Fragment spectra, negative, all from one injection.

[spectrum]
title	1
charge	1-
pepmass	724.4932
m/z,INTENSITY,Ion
303.2328,1000,C20H31O2-
241.2170,415,C15H29O2-
724.4943,287,C40H71NO8P- precursor
438.2629,91,C20H41NO7P-
259.2429,72,C19H31-
140.0108,29,
196.0371,28,
279.2313,18,
420.2531,16,
241.1887,15,
301.2371,15,
301.2005,13,
205.1948,13,
Call: Lipid: PE 15:0_20:4 (C40H72NO8P, [M-H]-). tR 502 s. CE 25.

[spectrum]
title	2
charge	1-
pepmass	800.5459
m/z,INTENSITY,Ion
277.2172,1000,C18H29O2-
740.5241,571,C41H75NO8P- loss of C2H4O2
255.2329,343,C16H31O2-
279.2328,119,C18H31O2-
480.3092,79,C23H47NO7P-
800.5452,43,C43H79NO10P- precursor
168.0421,27,
253.2167,26,
327.2332,25,
281.2482,24,
309.2801,21,
224.0690,20,
293.2476,20,
310.2851,17,
307.2643,13,
280.2358,13,
462.3013,12,
308.2671,11,
282.2514,10,
Call: Lipid: PC 16:0_18:3 (C42H78NO8P, [M+HCOO]-). tR 501 s. CE 25.

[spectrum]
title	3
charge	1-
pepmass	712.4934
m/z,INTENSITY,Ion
277.2172,1000,C18H29O2-
255.2327,342,C16H31O2-
712.4929,281,C39H71NO8P- precursor
279.2328,162,C18H31O2-
253.2171,70,C16H29O2-
452.2793,55,
140.0111,26,
196.0375,23,
450.2640,12,
Call: [M-H]- of PE 16:0_18:3, C39H72NO8P (rule-based lipid annotation). tR 500 s. CE 25.

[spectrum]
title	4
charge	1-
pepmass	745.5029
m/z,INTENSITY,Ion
279.2331,1000,C18H31O2-
745.5021,721,C40H74O10P- precursor
255.2328,374,C16H31O2-
699.4833,128,
152.9958,104,C3H6O5P-
327.2323,71,C22H31O2-
281.2472,53,
483.2717,45,C22H44O9P-
283.2430,34,
391.2223,33,
417.2415,27,
301.2330,26,
391.3444,23,
487.3624,19,
616.6927,18,
232.0367,18,
Call: Fragments are those of a phosphatidylglycerol (or its isomer BMP). Mass fits PG 16:0_18:2, C40H75O10P, as [M-H]-. tR 503 s. CE 25.

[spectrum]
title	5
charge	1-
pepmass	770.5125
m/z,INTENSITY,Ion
327.2328,1000,C22H31O2-
770.5134,496,C45H73NO7P- precursor
283.2430,461,C21H31-
460.2831,372,C23H43NO6P-
442.2724,120,C23H41NO5P-
229.1959,62,C17H25-
140.0114,54,
196.0372,30,C5H11NO5P-
279.2333,26,
301.2364,24,
280.2349,22,
249.1853,18,
303.2303,16,
301.2007,16,
460.2070,14,
253.8493,14,
579.8947,13,
78.9579,13,
320.9575,13,
169.9296,11,
Call: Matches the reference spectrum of PE O-40:9: C45H74NO7P, ion [M-H]-. Belongs to ether phosphatidylethanolamine. tR 499 s. CE 25.

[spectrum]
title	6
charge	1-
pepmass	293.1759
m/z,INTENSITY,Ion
236.1051,1000,C13H16O4-•
221.1543,743,C14H21O2- loss of C3H4O2
293.1765,392,C17H25O4- precursor
220.1462,147,C14H20O2-•
193.1590,96,C13H21O- loss of C4H4O3
249.1859,81,C16H25O2- loss of CO2
236.0770,34,
144.9160,33,
119.0843,22,
Call: Ion C17H25O4-, likely [M-H]- of C17H26O4; structure open. tR 502 s. CE 25.
Ranked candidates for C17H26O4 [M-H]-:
- 36% CC(C)(C)C1=CC(O)(CCC(=O)O)C=C(C(C)(C)C)C1=O
- 4% CCOC(=O)C1=CC(O)(C(C)(C)C)C(=O)C(C(C)(C)C)=C1
- 4% (3,5-ditert-butyl-4-hydroxyphenyl) 3-hydroxypropanoate, CC(C)(C)c1cc(OC(=O)CCO)cc(C(C)(C)C)c1O
- 56% not listed

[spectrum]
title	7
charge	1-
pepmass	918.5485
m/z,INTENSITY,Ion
112.9847,1000,C2H2NaO4-
301.2159,43,
327.2325,19,
790.5410,19,
215.0101,18,
255.2327,10,
Call: Composition C48H82NNaO12P-; not identified further. Another ion of the same compound would help confirm this. tR 503 s. CE 25.

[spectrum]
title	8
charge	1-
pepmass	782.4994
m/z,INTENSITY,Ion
255.2328,1000,C16H31O2-
695.4659,849,C39H68O8P- loss of C3H5NO2
391.2245,690,C19H36O6P-
283.2638,588,C18H35O2-
319.2281,486,C20H31O3-
152.9951,473,C3H6O5P-
303.2332,332,C20H31O2-
301.2141,294,
409.2354,225,C19H38O7P-
78.9578,209,
115.0388,185,
480.3090,171,C23H47NO7P-
257.2286,82,
439.2256,80,C23H36O6P-
151.1041,74,
367.6772,65,
Call: Composition C42H73NO10P-; not identified further. Class: Glycerophospholipids. tR 502 s. CE 25.

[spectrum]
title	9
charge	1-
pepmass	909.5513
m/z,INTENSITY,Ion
909.5507,1000,C49H82O13P- precursor
241.0115,194,C6H10O8P-
283.2678,155,
327.2331,131,C22H31O2-
419.2575,101,C21H40O6P-
581.3090,88,C27H50O11P-
152.9950,56,C3H6O5P-
297.0387,42,C9H14O9P-
222.9996,37,
101.0602,35,
599.3254,29,
78.9579,28,
625.2734,19,
259.0218,16,C6H12O9P-
301.2070,14,
463.2281,13,C32H31O3-
96.9687,12,
101.0684,11,
301.2418,10,
229.1959,10,C17H25-
315.0468,9,
103.0392,8,
518.8749,7,
203.1846,6,
Call: PI 40:6, C49H83O13P, [M-H]- (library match). (phosphatidylinositol). tR 500 s. CE 25.

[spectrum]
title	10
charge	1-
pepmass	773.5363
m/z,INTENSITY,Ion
281.2485,1000,C18H33O2-
773.5331,446,C42H78O10P- precursor
279.2326,103,C18H31O2-
283.2680,67,
327.2330,64,C22H31O2-
152.9948,28,
301.2292,19,
417.2395,16,
491.2758,14,
85.9478,11,
463.2829,11,
125.0004,10,
Call: [M-H]- of PG 18:1_18:1, C42H79O10P (rule-based lipid annotation). Double-bond positions are not determined. tR 500 s. CE 25.

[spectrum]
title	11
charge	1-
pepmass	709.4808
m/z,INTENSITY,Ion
303.2328,1000,C20H31O2-
255.2327,475,C16H31O2-
709.4821,210,C40H70O8P- precursor
423.2504,103,C20H40O7P-
259.2421,65,C19H31-
110.9840,55,
301.2147,46,
167.0113,32,
110.9504,20,
359.2040,17,
265.0229,17,
388.4037,16,
144.9143,16,
464.1081,15,
632.6969,15,
261.0125,15,
Call: Ion C40H70O8P-, likely [M-H]- of C40H71O8P; structure open. Class: Glycerophospholipids. tR 501 s. CE 25.
Ranked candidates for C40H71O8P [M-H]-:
- 16% CCCCCC=CCC=CCC=CCC=CCCCC(=O)OC(COC(=O)CCCCCCCCCCCCCCC)COP(=O)(O)OC (in silico)
- 11% CCC=CCC=CCC=CCCCCCCCC(=O)OC(COC(=O)CCCCCCCC=CCCCCCCCC)COP(=O)(O)OC
- 4% CCCCCC=CCC=CCC=CCC=CCCCC(=O)OC(COC(=O)CCCCCCCCCCCCCCC)COP(=O)(O)CO
- 4% CCCCC=CCCCCCCCC(=O)OCC(COP(=O)(O)OC)OC(=O)CCCCCCCCC=CCC=CCC=CCCCCC
- 4% CCC=CCC=CCC=CCC=CCCCCCCC(=O)OC(COC(=O)CCCCCCCCCCCCCC)COP(=O)(O)OCC
- 61% not listed

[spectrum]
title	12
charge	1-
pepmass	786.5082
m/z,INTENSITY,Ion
327.2328,1000,C22H31O2-
279.2329,917,C18H31O2-
281.2501,901,
478.2931,516,C23H45NO7P-
786.5080,505,C45H73NO8P- precursor
283.2426,433,C21H31-
476.2785,221,C23H43NO7P-
325.2175,212,C22H29O2-
303.2338,170,
140.0112,120,C2H7NO4P-
196.0378,93,C5H11NO5P-
229.1962,59,C17H25-
301.2314,55,
524.2763,49,C27H43NO7P-
616.4758,49,
78.9582,42,O3P-
135.1175,26,
642.4878,25,
699.4890,25,
214.0503,24,
85.0283,21,
450.4758,20,
327.1972,14,
Call: phosphatidylethanolamine; PE 18:2_22:6; C45H74NO8P; [M-H]-. tR 504 s. CE 25.

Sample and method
Mass spectrometer: Thermo Q Exactive Plus Orbitrap
This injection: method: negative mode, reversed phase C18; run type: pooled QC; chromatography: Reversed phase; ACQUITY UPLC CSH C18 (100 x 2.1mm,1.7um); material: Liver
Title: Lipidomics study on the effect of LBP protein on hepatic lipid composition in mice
